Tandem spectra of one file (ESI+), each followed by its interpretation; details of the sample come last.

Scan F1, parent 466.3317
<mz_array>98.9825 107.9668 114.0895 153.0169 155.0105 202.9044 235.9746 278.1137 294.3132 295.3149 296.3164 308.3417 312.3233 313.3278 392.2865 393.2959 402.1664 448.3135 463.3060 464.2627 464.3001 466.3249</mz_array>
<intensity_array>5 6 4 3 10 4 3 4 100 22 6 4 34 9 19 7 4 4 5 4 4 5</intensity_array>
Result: C23H49NO6P+; most likely C23H48NO6P as [M+H]+. No structure assigned. Likely class: Glycerophospholipids. tR 415 s.
Peak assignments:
  98.9825 H4O4P+
  155.0105 C3H8O5P+
  294.3132 C20H40N+
  312.3233 C20H42NO+
  466.3249 C23H49NO6P+ precursor
Structure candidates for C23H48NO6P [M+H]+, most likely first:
  CCCCCCCCC=CCCCCCCCCNCCOP(=O)(O)OCC(O)CO (in silico) 0.09
  none of these 0.91

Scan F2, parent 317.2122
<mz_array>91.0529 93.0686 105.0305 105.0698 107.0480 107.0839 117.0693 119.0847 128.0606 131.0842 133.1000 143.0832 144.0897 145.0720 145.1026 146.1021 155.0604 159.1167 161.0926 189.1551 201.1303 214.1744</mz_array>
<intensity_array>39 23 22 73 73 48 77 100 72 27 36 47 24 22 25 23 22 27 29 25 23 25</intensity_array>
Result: Ion formula C20H29O3+; adduct and structure open. tR 387 s.
Peak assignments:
  91.0529 C7H7+
  93.0686 C7H9+
  105.0698 C8H9+
  107.0480 C7H7O+
  107.0839 C8H11+
  117.0693 C9H9+
  119.0847 C9H11+
  131.0842 C10H11+
  133.1000 C10H13+
  145.1026 C11H13+
  159.1167 C12H15+
Structure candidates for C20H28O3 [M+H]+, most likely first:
  15-deoxy-PGJ2, CCCCCC=CC=C1C(=O)C=CC1CC=CCCCC(=O)O 0.07
  5,6-epoxyretinoate, CC(C=CC12OC1(C)CCCC2(C)C)=CC=CC(C)=CC(=O)O 0.06
  none of these 0.87

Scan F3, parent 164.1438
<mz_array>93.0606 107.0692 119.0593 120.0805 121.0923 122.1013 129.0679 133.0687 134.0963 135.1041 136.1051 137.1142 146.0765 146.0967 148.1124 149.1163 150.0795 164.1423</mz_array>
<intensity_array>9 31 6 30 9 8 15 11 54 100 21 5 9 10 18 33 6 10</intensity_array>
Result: C11H18N+; most likely C11H17N as [M+H]+. No structure assigned. tR 525 s.
Peak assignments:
  120.0805 C8H10N+ (loss of C3H8)
  134.0963 C9H12N+ (loss of C2H6)
  148.1124 C10H14N+ (loss of CH4)
  164.1423 C11H18N+ precursor

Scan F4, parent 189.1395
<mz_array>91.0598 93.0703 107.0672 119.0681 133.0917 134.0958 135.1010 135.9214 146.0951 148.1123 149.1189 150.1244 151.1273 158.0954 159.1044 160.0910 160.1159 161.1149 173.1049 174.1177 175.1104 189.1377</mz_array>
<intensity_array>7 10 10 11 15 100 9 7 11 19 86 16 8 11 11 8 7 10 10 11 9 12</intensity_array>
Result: Ion formula C12H17N2+; adduct and structure open. tR 778 s.
Peak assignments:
  93.0703 C7H9+ (loss of C5H8N2)
  134.0958 C9H12N+ (loss of C3H5N)
  146.0951 C10H12N+ (loss of C2H5N)
  148.1123 C10H14N+ (loss of C2H3N)
  158.0954 C11H12N+ (loss of CH5N)
  189.1377 C12H17N2+ precursor

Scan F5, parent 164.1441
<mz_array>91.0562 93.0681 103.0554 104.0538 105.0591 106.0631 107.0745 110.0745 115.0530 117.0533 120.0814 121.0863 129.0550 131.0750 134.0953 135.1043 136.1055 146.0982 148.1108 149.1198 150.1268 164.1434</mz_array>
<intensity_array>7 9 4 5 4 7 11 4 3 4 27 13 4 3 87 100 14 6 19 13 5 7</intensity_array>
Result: C11H18N+; most likely C11H17N as [M+H]+. No structure assigned. Likely class: Pyridines and derivatives. tR 590 s.
Peak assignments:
  93.0681 C7H9+ (loss of C4H9N)
  120.0814 C8H10N+ (loss of C3H8)
  134.0953 C9H12N+ (loss of C2H6)
  148.1108 C10H14N+ (loss of CH4)
  150.1268 C10H16N+ (loss of CH2)
  164.1434 C11H18N+ precursor

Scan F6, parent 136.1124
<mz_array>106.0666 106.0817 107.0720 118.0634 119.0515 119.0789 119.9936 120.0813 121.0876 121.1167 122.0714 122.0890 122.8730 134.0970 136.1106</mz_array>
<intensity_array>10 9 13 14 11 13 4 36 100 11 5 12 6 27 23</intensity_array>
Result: Ion formula C9H14N+; adduct and structure open. tR 442 s.
Peak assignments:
  106.0666 C7H8N+ (loss of C2H6)
  120.0813 C8H10N+ (loss of CH4)
  136.1106 C9H14N+ precursor

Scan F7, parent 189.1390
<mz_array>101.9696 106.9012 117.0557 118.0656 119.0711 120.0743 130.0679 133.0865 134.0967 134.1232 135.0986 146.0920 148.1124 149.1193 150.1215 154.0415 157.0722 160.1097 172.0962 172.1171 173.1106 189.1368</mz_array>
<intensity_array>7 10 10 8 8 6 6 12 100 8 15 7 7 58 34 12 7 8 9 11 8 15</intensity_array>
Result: Ion formula C12H17N2+; adduct and structure open. tR 648 s.
Peak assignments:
  118.0656 C8H8N+ (loss of C4H9N)
  134.0967 C9H12N+ (loss of C3H5N)
  148.1124 C10H14N+ (loss of C2H3N)
  189.1368 C12H17N2+ precursor

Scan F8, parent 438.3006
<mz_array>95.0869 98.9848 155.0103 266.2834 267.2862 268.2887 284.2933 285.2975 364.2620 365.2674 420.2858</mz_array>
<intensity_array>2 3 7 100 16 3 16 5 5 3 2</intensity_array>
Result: C21H45NO6P+; most likely C21H44NO6P as [M+H]+. No structure assigned. Likely class: Glycerophospholipids. tR 380 s.
Peak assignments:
  155.0103 C3H8O5P+
  266.2834 C18H36N+
  284.2933 C18H38NO+
  364.2620 C18H39NO4P+ (loss of C3H6O2)

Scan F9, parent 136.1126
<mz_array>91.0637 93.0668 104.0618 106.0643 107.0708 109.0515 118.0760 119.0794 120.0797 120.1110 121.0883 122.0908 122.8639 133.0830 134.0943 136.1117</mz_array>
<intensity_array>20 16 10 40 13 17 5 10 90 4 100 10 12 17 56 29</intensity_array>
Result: Ion formula C9H14N+; adduct and structure open. Likely class: Pyridines and derivatives. tR 475 s.
Peak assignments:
  106.0643 C7H8N+ (loss of C2H6)
  120.0797 C8H10N+ (loss of CH4)
  136.1117 C9H14N+ precursor

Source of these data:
Organism or sample type: Acropora yongei
MS platform: maXis
Material: coral tissue extract
Method: C18 UPLC, positive ESI, maXis Q-TOF
Extract: 70% methanol
Study: Coral response to environmental and endogenous stimuli
